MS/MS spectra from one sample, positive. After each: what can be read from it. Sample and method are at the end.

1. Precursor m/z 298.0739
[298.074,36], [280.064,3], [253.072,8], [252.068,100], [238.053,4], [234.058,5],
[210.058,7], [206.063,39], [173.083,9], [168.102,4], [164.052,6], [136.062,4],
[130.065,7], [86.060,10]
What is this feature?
C13H16NO5S+; most likely C13H15NO5S as [M+H]+. No structure assigned. Eluted at 45 s.
Fragment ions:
298.074 = precursor
252.068 = C12H14NO3S+ (CH2O2 lost)
234.058 = C12H12NO2S+ (CH2O2 + H2O lost)
210.058 = C10H12NO2S+ (C3H4O3 lost)
206.063 = C11H12NOS+ (C2H4O4 lost)
164.052 = C9H10NS+
130.065 = C9H8N+
86.060 = C4H8NO+

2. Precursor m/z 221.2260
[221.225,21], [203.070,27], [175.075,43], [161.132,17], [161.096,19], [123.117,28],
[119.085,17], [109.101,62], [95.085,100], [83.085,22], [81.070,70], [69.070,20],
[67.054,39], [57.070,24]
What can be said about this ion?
The ion is C16H29+. Eluted at 10 s.
Structure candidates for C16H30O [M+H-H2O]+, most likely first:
hexadeca-1,3-dien-6-ol, C=CC=CCC(O)CCCCCCCCCC, p=0.05
other, p=0.95
Fragment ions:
221.225 = precursor
123.117 = C9H15+ (C7H14 lost)
109.101 = C8H13+
95.085 = C7H11+
83.085 = C6H11+
81.070 = C6H9+
69.070 = C5H9+
67.054 = C5H7+
57.070 = C4H9+

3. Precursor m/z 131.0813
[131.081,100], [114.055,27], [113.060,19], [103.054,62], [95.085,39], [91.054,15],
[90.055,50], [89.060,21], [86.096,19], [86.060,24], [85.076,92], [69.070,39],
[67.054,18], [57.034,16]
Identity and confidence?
The ion is C5H11N2O2+. Eluted at 12 s.
Fragment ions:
131.081 = precursor
114.055 = C5H8NO2+ (NH3 lost)
90.055 = C3H8NO2+ (C2H3N lost)
89.060 = C4H9O2+ (CH2N2 lost)
86.060 = C4H8NO+ (CH3NO lost)
85.076 = C4H9N2+ (CH2O2 lost)
57.034 = C3H5O+ (C2H6N2O lost)

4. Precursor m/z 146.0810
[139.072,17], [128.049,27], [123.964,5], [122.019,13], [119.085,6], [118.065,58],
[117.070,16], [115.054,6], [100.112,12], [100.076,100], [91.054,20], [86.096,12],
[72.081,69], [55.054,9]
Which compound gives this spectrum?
C6H12NO3+; most likely C6H11NO3 as [M+H]+. No structure assigned. Class: Carboxylic acids and derivatives. Eluted at 41 s.
Structure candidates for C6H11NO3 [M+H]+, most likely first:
2-formamido-3-methylbutanoic acid, CC(C)C(NC=O)C(=O)O, p=0.48
other, p=0.52
Fragment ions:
100.076 = C5H10NO+ (CH2O2 lost)
72.081 = C4H10N+ (C2H2O3 lost)
55.054 = C4H7+ (C2H5NO3 lost)

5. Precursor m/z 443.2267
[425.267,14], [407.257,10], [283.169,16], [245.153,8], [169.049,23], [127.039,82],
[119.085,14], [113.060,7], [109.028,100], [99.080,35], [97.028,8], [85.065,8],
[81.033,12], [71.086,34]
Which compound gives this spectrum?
The ion is C22H35O9+. Eluted at 11 s.
Fragment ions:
283.169 = C19H23O2+
245.153 = C16H21O2+
169.049 = C8H9O4+
127.039 = C6H7O3+
119.085 = C9H11+
113.060 = C6H9O2+
109.028 = C6H5O2+
99.080 = C6H11O+
97.028 = C5H5O2+
85.065 = C5H9O+
81.033 = C5H5O+
71.086 = C5H11+

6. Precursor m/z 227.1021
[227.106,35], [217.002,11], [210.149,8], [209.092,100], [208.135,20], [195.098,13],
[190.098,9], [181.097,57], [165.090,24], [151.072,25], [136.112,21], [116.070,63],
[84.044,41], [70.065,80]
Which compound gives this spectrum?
C10H15N2O4+; most likely C10H14N2O4 as [M+H]+. No structure assigned. Class: Carboxylic acids and derivatives. Eluted at 32 s.
Structure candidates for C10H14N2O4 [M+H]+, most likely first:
PyroGlu-Pro, O=C1CCC(C(=O)N2CCCC2C(=O)O)N1, p=0.10
Cyclo(Pro-Glu), O=C(O)CCC1NC(=O)C2CCCN2C1=O, p=0.04
other, p=0.86
Fragment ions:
209.092 = C10H13N2O3+ (H2O lost)
181.097 = C9H13N2O2+ (CH2O2 lost)
136.112 = C9H14N+ (CHNO4 lost)
116.070 = C5H10NO2+
84.044 = C4H6NO+
70.065 = C4H8N+

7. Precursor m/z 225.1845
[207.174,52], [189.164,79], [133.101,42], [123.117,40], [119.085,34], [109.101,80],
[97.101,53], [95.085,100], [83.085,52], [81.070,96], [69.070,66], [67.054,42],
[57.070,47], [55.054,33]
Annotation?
The ion is C14H25O2+. Eluted at 11 s.
Fragment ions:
207.174 = C14H23O+ (H2O lost)
189.164 = C14H21+ (2 H2O lost)
123.117 = C9H15+
119.085 = C9H11+
109.101 = C8H13+
97.101 = C7H13+
95.085 = C7H11+
83.085 = C6H11+
81.070 = C6H9+
69.070 = C5H9+
67.054 = C5H7+
57.070 = C4H9+
55.054 = C4H7+

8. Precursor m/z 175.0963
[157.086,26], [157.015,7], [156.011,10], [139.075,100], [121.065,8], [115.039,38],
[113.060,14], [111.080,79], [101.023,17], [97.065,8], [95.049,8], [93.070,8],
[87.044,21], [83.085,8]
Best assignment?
C8H15O4+; most likely C8H14O4 as [M+H]+. No structure assigned. Eluted at 46 s.
Fragment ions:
157.086 = C8H13O3+ (H2O lost)
139.075 = C8H11O2+ (2 H2O lost)
121.065 = C8H9O+ (3 H2O lost)
115.039 = C5H7O3+ (C3H8O lost)
113.060 = C6H9O2+ (C2H6O2 lost)
111.080 = C7H11O+ (CH2O2 + H2O lost)
101.023 = C4H5O3+ (C4H10O lost)
97.065 = C6H9O+ (C2H6O3 lost)
95.049 = C6H7O+ (C2H8O3 lost)
93.070 = C7H9+ (CH6O4 lost)
87.044 = C4H7O2+ (C4H8O2 lost)
83.085 = C6H11+ (C2H4O4 lost)

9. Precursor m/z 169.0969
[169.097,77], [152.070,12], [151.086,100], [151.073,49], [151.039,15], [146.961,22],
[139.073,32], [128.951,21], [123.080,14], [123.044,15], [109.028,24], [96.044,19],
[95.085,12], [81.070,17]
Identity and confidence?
The ion is C8H13N2O2+. Eluted at 34 s.
Fragment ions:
169.097 = precursor
152.070 = C8H10NO2+ (NH3 lost)
151.086 = C8H11N2O+ (H2O lost)
123.044 = C7H7O2+ (CH6N2 lost)
109.028 = C6H5O2+ (C2H8N2 lost)
96.044 = C5H6NO+ (C3H7NO lost)
95.085 = C7H11+ (CH2N2O2 lost)
81.070 = C6H9+ (C2H4N2O2 lost)

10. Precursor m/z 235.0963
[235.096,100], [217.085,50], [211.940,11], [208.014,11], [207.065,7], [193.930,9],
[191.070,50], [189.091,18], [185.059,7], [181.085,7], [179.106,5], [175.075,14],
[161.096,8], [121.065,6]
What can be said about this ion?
C13H15O4+; most likely C13H14O4 as [M+H]+. No structure assigned. Eluted at 21 s.
Fragment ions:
235.096 = precursor
217.085 = C13H13O3+ (H2O lost)
207.065 = C11H11O4+ (C2H4 lost)
191.070 = C11H11O3+ (C2H4O lost)
189.091 = C12H13O2+ (CH2O2 lost)
185.059 = C12H9O2+ (CH6O2 lost)
181.085 = C10H13O3+ (C3H2O lost)
179.106 = C11H15O2+ (C2O2 lost)
175.075 = C11H11O2+ (C2H4O2 lost)
161.096 = C11H13O+ (C2H2O3 lost)
121.065 = C8H9O+

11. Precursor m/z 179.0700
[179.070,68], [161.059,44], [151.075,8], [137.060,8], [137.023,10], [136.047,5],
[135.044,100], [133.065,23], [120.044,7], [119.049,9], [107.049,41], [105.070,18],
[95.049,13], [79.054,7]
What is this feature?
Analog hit: Caffeic acid | O=C(O)C=Cc1ccc(O)c(O)c1 | [M+H-H2O]+ | delta +16.0313 | +CH4. 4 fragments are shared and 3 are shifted. That gives C10H11O3+. The formula is firmer than the structure. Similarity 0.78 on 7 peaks. Eluted at 42 s.
Fragment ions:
179.070 = precursor
161.059 = C10H9O2+ (H2O lost)
151.075 = C9H11O2+ (CO lost)
135.044 = C8H7O2+ (C2H4O lost)
133.065 = C9H9O+ (CH2O2 lost)
107.049 = C7H7O+ (C3H4O2 lost)
105.070 = C8H9+ (C2H2O3 lost)
95.049 = C6H7O+ (C4H4O2 lost)
79.054 = C6H7+

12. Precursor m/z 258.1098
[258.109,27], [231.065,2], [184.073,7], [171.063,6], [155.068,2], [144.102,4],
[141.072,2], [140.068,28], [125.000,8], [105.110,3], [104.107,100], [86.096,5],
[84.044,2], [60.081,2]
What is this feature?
C8H21NO6P, [M]+: Glycero-3-phosphocholine or an isomer (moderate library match). C(OP(=O)(O)OCC[N+](C)(C)C)C(O)CO. (Lipids and lipid-like molecules > Glycerophospholipids). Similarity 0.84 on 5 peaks. Eluted at 18 s.
Fragment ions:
258.109 = precursor
184.073 = C5H15NO4P+ (C3H6O2 lost)
125.000 = C2H6O4P+
104.107 = C5H14NO+
86.096 = C5H12N+
60.081 = C3H10N+

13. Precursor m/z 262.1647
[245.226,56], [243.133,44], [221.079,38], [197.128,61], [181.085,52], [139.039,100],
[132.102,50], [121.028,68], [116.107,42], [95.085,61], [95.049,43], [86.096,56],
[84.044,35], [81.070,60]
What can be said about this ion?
The ion is C12H24NO5+. This ion alone may not settle the call. Eluted at 36 s.
Fragment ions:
181.085 = C10H13O3+ (C2H11NO2 lost)
139.039 = C7H7O3+
132.102 = C6H14NO2+
121.028 = C7H5O2+
116.107 = C6H14NO+
95.085 = C7H11+
95.049 = C6H7O+
86.096 = C5H12N+
84.044 = C4H6NO+
81.070 = C6H9+

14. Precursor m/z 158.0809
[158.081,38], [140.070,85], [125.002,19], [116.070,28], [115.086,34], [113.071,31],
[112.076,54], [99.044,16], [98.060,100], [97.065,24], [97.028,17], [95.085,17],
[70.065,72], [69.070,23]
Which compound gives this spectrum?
The ion is C7H12NO3+. Eluted at 29 s.
Fragment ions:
158.081 = precursor
140.070 = C7H10NO2+ (H2O lost)
116.070 = C5H10NO2+ (C2H2O lost)
112.076 = C6H10NO+ (CH2O2 lost)
99.044 = C5H7O2+ (C2H5NO lost)
98.060 = C5H8NO+ (C2H4O2 lost)
97.065 = C6H9O+ (CH3NO2 lost)
97.028 = C5H5O2+ (C2H7NO lost)
70.065 = C4H8N+ (C3H4O3 lost)
69.070 = C5H9+ (C2H3NO3 lost)

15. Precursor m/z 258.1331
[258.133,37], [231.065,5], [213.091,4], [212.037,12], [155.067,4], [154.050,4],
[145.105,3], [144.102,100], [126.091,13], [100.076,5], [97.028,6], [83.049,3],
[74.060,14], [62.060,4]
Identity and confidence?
The ion is C12H20NO5+. Eluted at 32 s.
Fragment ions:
258.133 = precursor
144.102 = C7H14NO2+
126.091 = C7H12NO+
100.076 = C5H10NO+
97.028 = C5H5O2+
74.060 = C3H8NO+

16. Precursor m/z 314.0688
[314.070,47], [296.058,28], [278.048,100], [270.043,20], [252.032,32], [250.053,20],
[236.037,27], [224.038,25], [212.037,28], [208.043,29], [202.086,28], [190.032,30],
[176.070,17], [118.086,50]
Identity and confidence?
C13H16NO6S+; most likely C13H15NO6S as [M+H]+. No structure assigned. Eluted at 34 s.
Fragment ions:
314.070 = precursor
296.058 = C13H14NO5S+ (H2O lost)
278.048 = C13H12NO4S+ (2 H2O lost)
270.043 = C11H12NO5S+ (C2H4O lost)
252.032 = C11H10NO4S+ (C2H6O2 lost)
250.053 = C12H12NO3S+ (CH2O2 + H2O lost)
236.037 = C11H10NO3S+ (C2H6O3 lost)
224.038 = C10H10NO3S+ (C3H6O3 lost)
212.037 = C9H10NO3S+
208.043 = C10H10NO2S+
202.086 = C12H12NO2+
190.032 = C10H8NOS+
176.070 = C10H10NO2+
118.086 = C5H12NO2+

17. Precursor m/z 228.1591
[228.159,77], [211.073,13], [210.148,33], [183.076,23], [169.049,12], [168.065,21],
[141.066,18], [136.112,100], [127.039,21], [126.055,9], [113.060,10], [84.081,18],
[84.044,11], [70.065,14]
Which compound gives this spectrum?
C12H22NO3+; most likely C12H21NO3 as [M+H]+. No structure assigned. Eluted at 29 s.
Fragment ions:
228.159 = precursor
210.148 = C12H20NO2+ (H2O lost)
136.112 = C9H14N+ (C3H8O3 lost)
127.039 = C6H7O3+
126.055 = C6H8NO2+
113.060 = C6H9O2+
84.081 = C5H10N+
84.044 = C4H6NO+
70.065 = C4H8N+

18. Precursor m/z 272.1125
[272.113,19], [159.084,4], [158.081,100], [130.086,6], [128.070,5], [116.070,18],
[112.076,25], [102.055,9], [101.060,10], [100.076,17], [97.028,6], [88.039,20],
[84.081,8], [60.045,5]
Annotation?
Best ion formula, uncertain: C12H18NO6+. Class: Carboxylic acids and derivatives. Eluted at 31 s.
Fragment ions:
272.113 = precursor
158.081 = C7H12NO3+
130.086 = C6H12NO2+
128.070 = C6H10NO2+
116.070 = C5H10NO2+
112.076 = C6H10NO+
102.055 = C4H8NO2+
101.060 = C5H9O2+
100.076 = C5H10NO+
97.028 = C5H5O2+
88.039 = C3H6NO2+
84.081 = C5H10N+
60.045 = C2H6NO+

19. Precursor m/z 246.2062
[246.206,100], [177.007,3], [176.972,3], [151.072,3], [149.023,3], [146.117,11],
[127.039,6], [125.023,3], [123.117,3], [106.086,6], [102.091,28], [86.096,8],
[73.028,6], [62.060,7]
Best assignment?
The ion is C13H28NO3+. Eluted at 26 s.
Fragment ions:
246.206 = precursor
146.117 = C7H16NO2+
123.117 = C9H15+
106.086 = C4H12NO2+
102.091 = C5H12NO+
86.096 = C5H12N+
73.028 = C3H5O2+
62.060 = C2H8NO+

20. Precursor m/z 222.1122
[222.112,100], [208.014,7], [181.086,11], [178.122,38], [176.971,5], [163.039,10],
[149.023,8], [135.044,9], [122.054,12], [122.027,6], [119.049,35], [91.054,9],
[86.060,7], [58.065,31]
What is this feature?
The ion is C12H16NO3+. Eluted at 21 s.
Fragment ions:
222.112 = precursor
181.086 = C10H13O3+ (C2H3N lost)
178.122 = C11H16NO+ (CO2 lost)
163.039 = C9H7O3+ (C3H9N lost)
149.023 = C8H5O3+ (C4H11N lost)
135.044 = C8H7O2+ (C4H9NO lost)
119.049 = C8H7O+
91.054 = C7H7+

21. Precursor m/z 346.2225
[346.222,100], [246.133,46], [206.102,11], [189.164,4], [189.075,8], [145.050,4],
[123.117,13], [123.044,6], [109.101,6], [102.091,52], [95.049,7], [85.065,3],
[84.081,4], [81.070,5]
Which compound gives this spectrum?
C17H32NO6+; most likely C17H31NO6 as [M+H]+. No structure assigned. Eluted at 44 s.
Structure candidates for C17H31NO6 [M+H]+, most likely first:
CC1(C)CC(O)CC(C)(C)N1CCOC(=O)CCC(=O)OCCO (in silico), p=0.16
COC(=O)CC(OCCN1C(C)(C)CC(O)CC1(C)C)C(=O)OC, p=0.03
other, p=0.81
Fragment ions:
346.222 = precursor
246.133 = C11H20NO5+
206.102 = C8H16NO5+
189.164 = C14H21+
189.075 = C8H13O5+
145.050 = C6H9O4+
123.117 = C9H15+
123.044 = C7H7O2+
109.101 = C8H13+
102.091 = C5H12NO+
95.049 = C6H7O+
85.065 = C5H9O+
84.081 = C5H10N+
81.070 = C6H9+

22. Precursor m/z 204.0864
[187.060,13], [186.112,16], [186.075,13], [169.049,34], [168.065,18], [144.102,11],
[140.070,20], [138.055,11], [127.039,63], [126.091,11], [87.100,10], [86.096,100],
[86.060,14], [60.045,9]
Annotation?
The ion is C8H14NO5+. Eluted at 29 s.
Fragment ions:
187.060 = C8H11O5+ (NH3 lost)
186.075 = C8H12NO4+ (H2O lost)
169.049 = C8H9O4+ (H2O + NH3 lost)
168.065 = C8H10NO3+ (2 H2O lost)
140.070 = C7H10NO2+ (CH2O2 + H2O lost)
138.055 = C7H8NO2+ (CH6O3 lost)
127.039 = C6H7O3+ (C2H7NO2 lost)
126.091 = C7H12NO+ (CH2O4 lost)
86.096 = C5H12N+
86.060 = C4H8NO+
60.045 = C2H6NO+

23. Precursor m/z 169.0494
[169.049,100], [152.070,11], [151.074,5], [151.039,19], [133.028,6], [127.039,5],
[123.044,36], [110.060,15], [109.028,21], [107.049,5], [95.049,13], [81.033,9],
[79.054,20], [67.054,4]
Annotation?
The ion is C8H9O4+. Eluted at 48 s.
Fragment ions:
169.049 = precursor
151.039 = C8H7O3+ (H2O lost)
133.028 = C8H5O2+ (2 H2O lost)
127.039 = C6H7O3+ (C2H2O lost)
123.044 = C7H7O2+ (CH2O2 lost)
109.028 = C6H5O2+ (C2H4O2 lost)
107.049 = C7H7O+ (CH2O3 lost)
95.049 = C6H7O+ (C2H2O3 lost)
81.033 = C5H5O+ (C3H4O3 lost)
79.054 = C6H7+ (C2H2O4 lost)
67.054 = C5H7+

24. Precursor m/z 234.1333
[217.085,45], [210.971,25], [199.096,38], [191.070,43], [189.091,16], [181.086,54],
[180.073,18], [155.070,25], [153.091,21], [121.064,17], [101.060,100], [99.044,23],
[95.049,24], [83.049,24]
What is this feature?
C10H20NO5+; most likely C10H16O5 as [M+NH4]+. No structure assigned. Eluted at 46 s.
Fragment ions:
199.096 = C10H15O4+ (H2O + NH3 lost)
181.086 = C10H13O3+ (2 H2O + NH3 lost)
155.070 = C8H11O3+ (C2H9NO2 lost)
153.091 = C9H13O2+ (CH7NO3 lost)
121.064 = C8H9O+
101.060 = C5H9O2+
99.044 = C5H7O2+
95.049 = C6H7O+
83.049 = C5H7O+

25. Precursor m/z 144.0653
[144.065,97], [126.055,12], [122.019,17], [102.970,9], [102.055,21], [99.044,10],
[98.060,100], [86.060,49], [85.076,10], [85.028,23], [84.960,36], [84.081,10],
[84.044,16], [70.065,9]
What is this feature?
The ion is C6H10NO3+. Eluted at 19 s.
Fragment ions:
144.065 = precursor
126.055 = C6H8NO2+ (H2O lost)
102.055 = C4H8NO2+ (C2H2O lost)
99.044 = C5H7O2+ (CH3NO lost)
98.060 = C5H8NO+ (CH2O2 lost)
86.060 = C4H8NO+ (C2H2O2 lost)
85.028 = C4H5O2+ (C2H5NO lost)
84.044 = C4H6NO+ (C2H4O2 lost)
70.065 = C4H8N+ (C2H2O3 lost)

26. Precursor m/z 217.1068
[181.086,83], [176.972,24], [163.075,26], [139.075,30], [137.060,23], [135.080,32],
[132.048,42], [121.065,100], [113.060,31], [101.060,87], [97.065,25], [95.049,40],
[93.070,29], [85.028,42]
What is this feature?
Best ion formula, uncertain: C10H17O5+. Eluted at 48 s.
Fragment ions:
181.086 = C10H13O3+ (2 H2O lost)
163.075 = C10H11O2+ (3 H2O lost)
139.075 = C8H11O2+ (C2H6O3 lost)
137.060 = C8H9O2+ (C2H8O3 lost)
135.080 = C9H11O+ (CH6O4 lost)
121.065 = C8H9O+ (C2H8O4 lost)
113.060 = C6H9O2+
101.060 = C5H9O2+
97.065 = C6H9O+
95.049 = C6H7O+
93.070 = C7H9+
85.028 = C4H5O2+

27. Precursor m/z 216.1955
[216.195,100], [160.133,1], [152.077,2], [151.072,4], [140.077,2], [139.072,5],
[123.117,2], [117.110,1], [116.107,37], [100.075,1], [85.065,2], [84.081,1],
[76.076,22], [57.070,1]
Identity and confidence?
C12H26NO2+; most likely C12H25NO2 as [M+H]+. No structure assigned. Eluted at 17 s.
Structure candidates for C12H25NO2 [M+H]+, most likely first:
1-(2-hydroxypropyl)-2,2,6,6-tetramethylpiperidin-4-ol, CC(O)CN1C(C)(C)CC(O)CC1(C)C, p=0.30
1-(3-hydroxypropyl)-2,2,6,6-tetramethylpiperidin-4-ol, CC1(C)CC(O)CC(C)(C)N1CCCO (in silico), p=0.08
1-(2-methoxyethyl)-2,2,6,6-tetramethylpiperidin-4-ol, COCCN1C(C)(C)CC(O)CC1(C)C, p=0.04
other, p=0.58
Fragment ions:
216.195 = precursor
123.117 = C9H15+ (C3H11NO2 lost)
116.107 = C6H14NO+
85.065 = C5H9O+
76.076 = C3H10NO+

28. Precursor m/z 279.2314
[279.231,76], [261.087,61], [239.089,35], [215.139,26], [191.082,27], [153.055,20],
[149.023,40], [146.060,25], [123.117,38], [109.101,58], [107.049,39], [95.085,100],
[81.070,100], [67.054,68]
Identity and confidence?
The ion is C18H31O2+. Eluted at 33 s.
Fragment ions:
279.231 = precursor
123.117 = C9H15+
109.101 = C8H13+
107.049 = C7H7O+
95.085 = C7H11+
81.070 = C6H9+
67.054 = C5H7+

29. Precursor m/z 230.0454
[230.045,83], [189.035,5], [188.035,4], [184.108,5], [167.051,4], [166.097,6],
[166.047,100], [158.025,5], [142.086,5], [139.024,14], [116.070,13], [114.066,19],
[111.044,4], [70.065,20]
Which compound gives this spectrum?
C7H13NNaO4S+; most likely C7H13NO4S as [M+Na]+. No structure assigned. Class: Carboxylic acids and derivatives. Eluted at 18 s.
Structure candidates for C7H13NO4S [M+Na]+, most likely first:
N-Acetylmethionine sulfoxide, CC(=O)NC(CCS(C)=O)C(=O)O, p=0.29
other, p=0.71
Fragment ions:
230.045 = precursor
166.047 = C6H9NNaO3+ (CH4OS lost)
158.025 = C4H9NNaO2S+ (C3H4O2 lost)
142.086 = C7H12NO2+ (HNaO2S lost)
116.070 = C5H10NO2+
111.044 = C6H7O2+
70.065 = C4H8N+

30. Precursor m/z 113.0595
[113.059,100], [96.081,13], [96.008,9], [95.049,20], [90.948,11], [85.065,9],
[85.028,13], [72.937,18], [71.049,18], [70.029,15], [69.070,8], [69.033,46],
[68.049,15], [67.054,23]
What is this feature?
The ion is C6H9O2+. Eluted at 27 s.
Structure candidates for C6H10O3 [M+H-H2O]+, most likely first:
(Hydroxyethyl)methacrylate, C=C(C)C(=O)OCCO, p=0.14
other, p=0.86
Fragment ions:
113.059 = precursor
95.049 = C6H7O+ (H2O lost)
85.065 = C5H9O+ (CO lost)
85.028 = C4H5O2+ (C2H4 lost)
71.049 = C4H7O+ (C2H2O lost)
69.070 = C5H9+ (CO2 lost)
69.033 = C4H5O+ (C2H4O lost)
67.054 = C5H7+ (CH2O2 lost)

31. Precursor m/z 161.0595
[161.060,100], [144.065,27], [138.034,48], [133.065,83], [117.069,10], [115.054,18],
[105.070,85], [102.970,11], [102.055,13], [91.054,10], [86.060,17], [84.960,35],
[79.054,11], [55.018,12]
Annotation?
The ion is C10H9O2+. Eluted at 25 s.
Fragment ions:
161.060 = precursor
133.065 = C9H9O+ (CO lost)
117.069 = C9H9+ (CO2 lost)
115.054 = C9H7+ (CH2O2 lost)
105.070 = C8H9+ (C2O2 lost)
91.054 = C7H7+ (C3H2O2 lost)
79.054 = C6H7+ (C4H2O2 lost)
55.018 = C3H3O+

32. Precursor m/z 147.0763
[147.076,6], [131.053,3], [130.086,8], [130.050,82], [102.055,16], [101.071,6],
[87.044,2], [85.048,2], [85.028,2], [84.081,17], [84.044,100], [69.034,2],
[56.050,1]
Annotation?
Neutral formula C5H10N2O3 ([M+H]+); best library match Glutamine, SMILES C(N)(CCC(N)=O)C(=O)O. Class: Organic acids and derivatives > Carboxylic acids and derivatives. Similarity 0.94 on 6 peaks. Eluted at 15 s.
Fragment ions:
147.076 = precursor
130.050 = C5H8NO3+ (NH3 lost)
102.055 = C4H8NO2+ (CH3NO lost)
101.071 = C4H9N2O+ (CH2O2 lost)
85.028 = C4H5O2+ (CH6N2O lost)
84.044 = C4H6NO+ (CH5NO2 lost)
56.050 = C3H6N+ (C2H5NO3 lost)

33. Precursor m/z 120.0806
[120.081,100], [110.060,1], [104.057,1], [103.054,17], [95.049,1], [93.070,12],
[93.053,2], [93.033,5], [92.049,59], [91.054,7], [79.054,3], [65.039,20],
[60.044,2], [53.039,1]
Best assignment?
The ion is C8H10N+. Eluted at 30 s.
Fragment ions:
120.081 = precursor
103.054 = C8H7+ (NH3 lost)
93.070 = C7H9+ (HCN lost)
92.049 = C6H6N+ (C2H4 lost)
91.054 = C7H7+ (CH3N lost)
79.054 = C6H7+ (C2H3N lost)
65.039 = C5H5+ (C3H5N lost)

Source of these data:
Species: Alternaria
Acquired on: Q Exactive
Preparation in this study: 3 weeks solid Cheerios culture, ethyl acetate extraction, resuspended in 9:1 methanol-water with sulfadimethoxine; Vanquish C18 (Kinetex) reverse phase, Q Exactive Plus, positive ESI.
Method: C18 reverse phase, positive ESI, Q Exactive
Time: 3 weeks
Material: fungal culture extract
Extract: ethyl acetate
Title: Chemical and Genetic Fungal Diversity
Tags: LCMS, ALTERNARIA
